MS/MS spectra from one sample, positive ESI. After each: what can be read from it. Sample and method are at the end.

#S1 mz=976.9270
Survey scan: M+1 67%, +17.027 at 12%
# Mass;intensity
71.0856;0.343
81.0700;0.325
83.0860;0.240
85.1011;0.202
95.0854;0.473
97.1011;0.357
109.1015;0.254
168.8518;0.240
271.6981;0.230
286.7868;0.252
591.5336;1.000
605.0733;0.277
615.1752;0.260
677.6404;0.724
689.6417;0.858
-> Level 3: TG 59:1 | C62H118O6 | [M+NH4]+. Retention 1782 s. Energy setting: 30.
Fragment ions: 71.0856 C5H11+; 81.0700 C6H9+; 83.0860 C6H11+; 85.1011 C6H13+; 95.0854 C7H11+; 97.1011 C7H13+; 109.1015 C8H13+; 591.5336 C38H71O4+; 677.6404 C44H85O4+; 689.6417 C45H85O4+

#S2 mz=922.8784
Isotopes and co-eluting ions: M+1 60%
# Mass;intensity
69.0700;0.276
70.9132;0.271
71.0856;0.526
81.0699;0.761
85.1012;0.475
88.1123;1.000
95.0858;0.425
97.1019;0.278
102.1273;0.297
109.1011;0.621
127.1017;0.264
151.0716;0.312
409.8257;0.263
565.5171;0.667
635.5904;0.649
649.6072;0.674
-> The ion is C58H116NO6+. Likely class: Glycerolipids. Retention 1737 s. Energy setting: 30.
Fragment ions: 69.0700 C5H9+; 71.0856 C5H11+; 81.0699 C6H9+; 85.1012 C6H13+; 95.0858 C7H11+; 97.1019 C7H13+; 109.1011 C8H13+; 565.5171 C36H69O4+

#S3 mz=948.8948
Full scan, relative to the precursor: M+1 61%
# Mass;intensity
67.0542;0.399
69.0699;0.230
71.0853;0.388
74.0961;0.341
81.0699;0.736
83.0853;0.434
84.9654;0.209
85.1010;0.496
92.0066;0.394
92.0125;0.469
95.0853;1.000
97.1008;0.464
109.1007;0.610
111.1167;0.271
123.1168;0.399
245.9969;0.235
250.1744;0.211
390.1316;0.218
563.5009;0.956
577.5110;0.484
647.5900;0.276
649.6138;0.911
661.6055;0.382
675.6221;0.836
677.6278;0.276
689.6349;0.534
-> The ion is C60H118NO6+. Retention 1745 s. Energy setting: 30.
Fragment ions: 67.0542 C5H7+; 69.0699 C5H9+; 71.0853 C5H11+; 81.0699 C6H9+; 83.0853 C6H11+; 85.1010 C6H13+; 95.0853 C7H11+; 97.1008 C7H13+; 109.1007 C8H13+; 111.1167 C8H15+; 123.1168 C9H15+; 563.5009 C36H67O4+

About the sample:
Species: Mus musculus
MS platform: Thermo Q Exactive Orbitrap
This injection: material: differentiated adipocytes (cultured cells); time: 96 h; dose: 100 uM; strain: 3T3-L1; treatment: branched-chain fatty acid mix (iso-FA 16:0, iso-FA 17:0, anteiso-FA 17:0); genotype: wild type
Data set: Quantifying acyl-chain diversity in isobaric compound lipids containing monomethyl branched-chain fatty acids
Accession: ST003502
